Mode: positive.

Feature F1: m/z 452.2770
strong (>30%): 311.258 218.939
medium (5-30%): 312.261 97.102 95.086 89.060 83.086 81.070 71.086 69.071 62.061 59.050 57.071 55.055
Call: Assigned ions: 311.258 C19H35O3+, 89.060 C4H9O2+, 71.086 C5H11+, 57.071 C4H9+. Composition C21H43NO7P+; not identified further. Likely class: Glycerophospholipids. Retention time: 37.5 min.

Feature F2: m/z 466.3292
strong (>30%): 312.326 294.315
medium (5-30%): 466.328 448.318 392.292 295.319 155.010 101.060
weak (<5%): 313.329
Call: Main product ions: 312.326 C20H42NO+, 294.315 C20H40N+. Ion C23H49NO6P+, likely [M+H]+ of C23H48NO6P; structure open. Likely class: Glycerophospholipids. Retention time: 37.5 min.

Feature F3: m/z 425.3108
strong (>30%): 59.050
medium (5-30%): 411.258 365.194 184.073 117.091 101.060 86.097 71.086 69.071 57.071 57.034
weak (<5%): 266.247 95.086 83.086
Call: Main product ions: 117.091 C6H13O2+, 59.050 C3H7O+. C21H44O8, [M+H]+: PPG (7) or an isomer (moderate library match). CC(O)COC(C)COC(C)COC(C)COC(C)COC(C)COC(C)CO. Compound class: Organic oxygen compounds > Organooxygen compounds. Retention time: 37.5 min.

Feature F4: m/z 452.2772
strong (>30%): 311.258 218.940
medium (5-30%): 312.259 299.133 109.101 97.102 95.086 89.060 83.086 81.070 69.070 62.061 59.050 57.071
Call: Fragments: 311.258 C19H35O3+, 57.071 C4H9+. Composition C21H43NO7P+; not identified further. Likely class: Glycerophospholipids. Retention time: 37.6 min.

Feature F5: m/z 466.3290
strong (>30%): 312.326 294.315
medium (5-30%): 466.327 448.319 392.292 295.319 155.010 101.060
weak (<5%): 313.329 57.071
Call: Main product ions: 312.326 C20H42NO+, 294.315 C20H40N+. Ion C23H49NO6P+, likely [M+H]+ of C23H48NO6P; structure open. Likely class: Glycerophospholipids. Retention time: 37.6 min.

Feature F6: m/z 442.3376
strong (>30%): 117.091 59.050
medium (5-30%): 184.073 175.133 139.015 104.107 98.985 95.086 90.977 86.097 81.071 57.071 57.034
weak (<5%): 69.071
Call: Assigned ions: 117.091 C6H13O2+, 81.071 C6H9+, 59.050 C3H7O+. PPG (7), CC(O)COC(C)COC(C)COC(C)COC(C)COC(C)COC(C)CO or a close isomer (C21H44O8, [M+NH4]+). Likely class: Organooxygen compounds. Retention time: 37.6 min.
Ranked candidates for C21H44O8 [M+NH4]+: PPG (7), CC(O)COC(C)COC(C)COC(C)COC(C)COC(C)COC(C)CO 0.33; CC(O)COCC(C)OCC(C)OCC(C)OCC(C)OCC(C)OCC(C)O 0.06; not listed 0.61

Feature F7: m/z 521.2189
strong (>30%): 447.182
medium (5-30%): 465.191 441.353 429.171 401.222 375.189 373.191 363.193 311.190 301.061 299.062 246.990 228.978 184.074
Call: Not annotated. Retention time: 37.6 min.

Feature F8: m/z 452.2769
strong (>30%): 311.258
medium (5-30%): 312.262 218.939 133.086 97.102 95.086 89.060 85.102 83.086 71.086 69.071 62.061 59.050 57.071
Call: Assigned ions: 311.258 C19H35O3+, 69.071 C5H9+. Composition C21H43NO7P+; not identified further. Likely class: Glycerophospholipids. Retention time: 37.7 min.

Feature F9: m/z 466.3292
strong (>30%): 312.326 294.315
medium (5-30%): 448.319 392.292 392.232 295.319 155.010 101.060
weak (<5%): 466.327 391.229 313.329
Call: Main product ions: 312.326 C20H42NO+, 294.315 C20H40N+. Ion C23H49NO6P+, likely [M+H]+ of C23H48NO6P; structure open. Likely class: Glycerophospholipids. Retention time: 37.7 min.
Ranked candidates for C23H48NO6P [M+H]+: CCCCCCCCC=CCCCCCCCCNCCOP(=O)(O)OCC(O)CO (in silico) 0.09; not listed 0.91

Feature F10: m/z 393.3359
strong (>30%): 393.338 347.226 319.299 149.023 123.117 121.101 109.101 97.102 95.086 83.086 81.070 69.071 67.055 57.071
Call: Assigned ions: 95.086 C7H11+, 81.070 C6H9+. Composition C25H45O3+; not identified further. Likely class: Glycerolipids. Retention time: 37.7 min.

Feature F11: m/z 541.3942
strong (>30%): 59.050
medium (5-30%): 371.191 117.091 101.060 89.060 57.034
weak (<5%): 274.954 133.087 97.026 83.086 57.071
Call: Assigned ions: 117.091 C6H13O2+, 59.050 C3H7O+, 57.034 C3H5O+. Level 3: C27H56O10 | [M+H]+ | PPG (9) or isomer | O(CC(C)OCC(C)OCC(C)OCC(C)OCC(C)O)C(C)COC(C)COC(C)COC(C)CO. Compound class: Organic oxygen compounds > Organooxygen compounds. Retention time: 37.7 min.

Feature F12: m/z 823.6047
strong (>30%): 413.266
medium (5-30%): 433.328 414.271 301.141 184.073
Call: No annotation. Retention time: 37.7 min.

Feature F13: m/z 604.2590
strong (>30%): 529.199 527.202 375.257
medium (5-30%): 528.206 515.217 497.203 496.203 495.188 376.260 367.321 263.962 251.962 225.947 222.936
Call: Not annotated. Retention time: 37.8 min.

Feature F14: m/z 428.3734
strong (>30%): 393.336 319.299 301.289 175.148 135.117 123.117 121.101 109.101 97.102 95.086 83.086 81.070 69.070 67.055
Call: Main product ions: 319.299 C22H39O+, 301.289 C22H37+, 121.101 C9H13+, 109.101 C8H13+, 95.086 C7H11+, 81.070 C6H9+. Composition C25H50NO4+; not identified further. Likely class: Glycerolipids. Retention time: 37.8 min.

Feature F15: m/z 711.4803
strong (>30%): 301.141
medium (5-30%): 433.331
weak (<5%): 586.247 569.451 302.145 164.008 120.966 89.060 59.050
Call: No confident match or formula. Retention time: 37.8 min.

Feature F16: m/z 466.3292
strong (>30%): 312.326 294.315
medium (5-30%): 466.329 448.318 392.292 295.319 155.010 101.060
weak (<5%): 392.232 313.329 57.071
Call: Assigned ions: 448.318 C23H47NO5P+, 392.292 C20H43NO4P+, 312.326 C20H42NO+, 294.315 C20H40N+, 155.010 C3H8O5P+, 101.060 C5H9O2+. Ion C23H49NO6P+, likely [M+H]+ of C23H48NO6P; structure open. Likely class: Glycerophospholipids. Retention time: 37.9 min.
Ranked candidates for C23H48NO6P [M+H]+: CCCCCCCCC=CCCCCCCCCNCCOP(=O)(O)OCC(O)CO (in silico) 0.09; not listed 0.91

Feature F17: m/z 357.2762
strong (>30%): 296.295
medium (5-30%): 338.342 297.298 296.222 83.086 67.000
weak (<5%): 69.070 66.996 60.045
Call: No annotation. Retention time: 37.9 min.

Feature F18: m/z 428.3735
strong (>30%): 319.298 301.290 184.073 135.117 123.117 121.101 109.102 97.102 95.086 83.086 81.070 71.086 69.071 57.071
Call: Fragments: 95.086 C7H11+, 81.070 C6H9+. Precursor ion composition C25H50NO4+; no structure assigned. Retention time: 37.9 min.

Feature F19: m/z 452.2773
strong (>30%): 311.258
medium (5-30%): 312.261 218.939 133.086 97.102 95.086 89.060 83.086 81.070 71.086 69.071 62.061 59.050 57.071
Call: Fragments: 311.258 C19H35O3+, 89.060 C4H9O2+, 71.086 C5H11+, 69.071 C5H9+, 59.050 C3H7O+, 57.071 C4H9+. lysophosphatidylethanolamine; LPE 16:1; C21H42NO7P; [M+H]+. Retention time: 37.9 min.

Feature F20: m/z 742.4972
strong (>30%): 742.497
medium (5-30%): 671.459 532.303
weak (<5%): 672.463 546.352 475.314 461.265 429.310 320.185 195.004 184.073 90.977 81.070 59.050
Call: No confident match or formula. Retention time: 37.9 min.

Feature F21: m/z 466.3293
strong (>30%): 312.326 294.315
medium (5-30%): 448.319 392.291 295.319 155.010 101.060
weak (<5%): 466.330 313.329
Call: Main product ions: 312.326 C20H42NO+, 294.315 C20H40N+. Ion C23H49NO6P+, likely [M+H]+ of C23H48NO6P; structure open. Likely class: Glycerophospholipids. Retention time: 38.0 min.
Ranked candidates for C23H48NO6P [M+H]+: CCCCCCCCC=CCCCCCCCCNCCOP(=O)(O)OCC(O)CO (in silico) 0.09; not listed 0.91

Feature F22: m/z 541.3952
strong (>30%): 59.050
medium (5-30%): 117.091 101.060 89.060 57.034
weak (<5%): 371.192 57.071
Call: Assigned ions: 117.091 C6H13O2+, 59.050 C3H7O+, 57.034 C3H5O+. [M+H]+ of C27H56O10. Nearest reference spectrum PPG (9), CC(O)COC(C)COC(C)COC(C)COC(C)COC(C)COC(C)COC(C)COC(C)CO; the fit is partial, so an isomer is as likely. Belongs to Organic oxygen compounds / Organooxygen compounds. Retention time: 38.0 min.

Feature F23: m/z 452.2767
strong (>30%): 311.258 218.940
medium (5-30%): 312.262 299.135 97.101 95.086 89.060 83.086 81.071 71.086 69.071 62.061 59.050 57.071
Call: Peaks explained: 311.258 C19H35O3+, 57.071 C4H9+. Composition C21H43NO7P+; not identified further. Likely class: Glycerophospholipids. Retention time: 38.0 min.

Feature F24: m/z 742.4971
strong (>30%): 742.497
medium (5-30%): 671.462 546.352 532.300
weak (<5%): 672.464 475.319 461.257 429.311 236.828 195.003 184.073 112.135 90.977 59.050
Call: No annotation. Retention time: 38.0 min.

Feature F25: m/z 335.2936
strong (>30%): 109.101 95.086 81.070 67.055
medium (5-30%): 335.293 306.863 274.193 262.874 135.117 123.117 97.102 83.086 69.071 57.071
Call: Assigned ions: 95.086 C7H11+, 81.070 C6H9+. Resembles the [M+H-H2O]+ spectrum of FA 20:2;O (m/z 307.2632); the precursor differs by +C2H4. That gives C22H39O2+. Reads as C2H4 more (chain two carbons longer, or two methyls). The link is tentative. Retention time: 38.1 min.

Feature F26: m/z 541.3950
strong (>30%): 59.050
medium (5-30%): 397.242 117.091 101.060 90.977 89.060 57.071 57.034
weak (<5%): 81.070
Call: Peaks explained: 117.091 C6H13O2+, 59.050 C3H7O+. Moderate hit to PPG (9), CC(O)COC(C)COC(C)COC(C)COC(C)COC(C)COC(C)COC(C)COC(C)CO; C27H56O10 as [M+H]+. The formula is firmer than the structure. Class: Organic oxygen compounds > Organooxygen compounds. Retention time: 38.1 min.

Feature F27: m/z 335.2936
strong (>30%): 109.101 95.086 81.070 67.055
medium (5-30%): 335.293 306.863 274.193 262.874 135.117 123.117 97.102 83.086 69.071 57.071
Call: Fragments: 123.117 C9H15+, 109.101 C8H13+, 95.086 C7H11+, 83.086 C6H11+, 81.070 C6H9+, 67.055 C5H7+. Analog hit: FA 20:2;O | [M+H-H2O]+ | delta +28.0313 | +C2H4. Ion formula C22H39O2+. Reads as C2H4 more (chain two carbons longer, or two methyls). The formula is firmer than the structure. Retention time: 38.2 min.

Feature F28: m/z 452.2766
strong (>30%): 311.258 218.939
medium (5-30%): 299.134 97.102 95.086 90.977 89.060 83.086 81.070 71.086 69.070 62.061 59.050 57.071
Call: Assigned ions: 311.258 C19H35O3+, 95.086 C7H11+, 89.060 C4H9O2+, 83.086 C6H11+, 69.070 C5H9+, 57.071 C4H9+. Composition C21H43NO7P+; not identified further. Likely class: Glycerophospholipids. Retention time: 38.2 min.

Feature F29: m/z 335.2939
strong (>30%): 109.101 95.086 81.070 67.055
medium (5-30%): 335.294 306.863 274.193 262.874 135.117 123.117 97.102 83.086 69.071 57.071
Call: Assigned ions: 109.101 C8H13+, 95.086 C7H11+, 81.070 C6H9+. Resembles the [M+H-H2O]+ spectrum of FA 20:2;O (m/z 307.2632); the precursor differs by +C2H4. That gives C22H39O2+. Probably C2H4 more (chain two carbons longer, or two methyls); the site is not known. The link is tentative. Retention time: 38.2 min.

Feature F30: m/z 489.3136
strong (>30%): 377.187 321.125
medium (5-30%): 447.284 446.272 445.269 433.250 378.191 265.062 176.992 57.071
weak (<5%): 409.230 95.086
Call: Fragment formulas: 433.250 C25H38O4P+, 377.187 C21H30O4P+, 321.125 C17H22O4P+, 57.071 C4H9+. Ion C29H46O4P+, likely [M+H]+ of C29H45O4P; structure open. Likely class: Organic phosphoric acids and derivatives. Retention time: 38.3 min.
Ranked candidates for C29H45O4P [M+H]+: bis(2,4-ditert-butylphenyl) methyl phosphate, COP(=O)(Oc1ccc(C(C)(C)C)cc1C(C)(C)C)Oc1ccc(C(C)(C)C)cc1C(C)(C)C 0.30; Cc1cc(C(C)(C)C)c(OP(=O)(O)Oc2ccc(C(C)(C)C)cc2C(C)(C)C)c(C(C)(C)C)c1 (in silico) 0.08; not listed 0.62

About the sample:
Organism: Bathymodiolus azoricus
Instrument: Q Exactive
Preparation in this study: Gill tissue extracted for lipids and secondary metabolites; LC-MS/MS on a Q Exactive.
Material: gill tissue
Dataset: Bathymodiolus comp
Keywords: metabolomics
Accession: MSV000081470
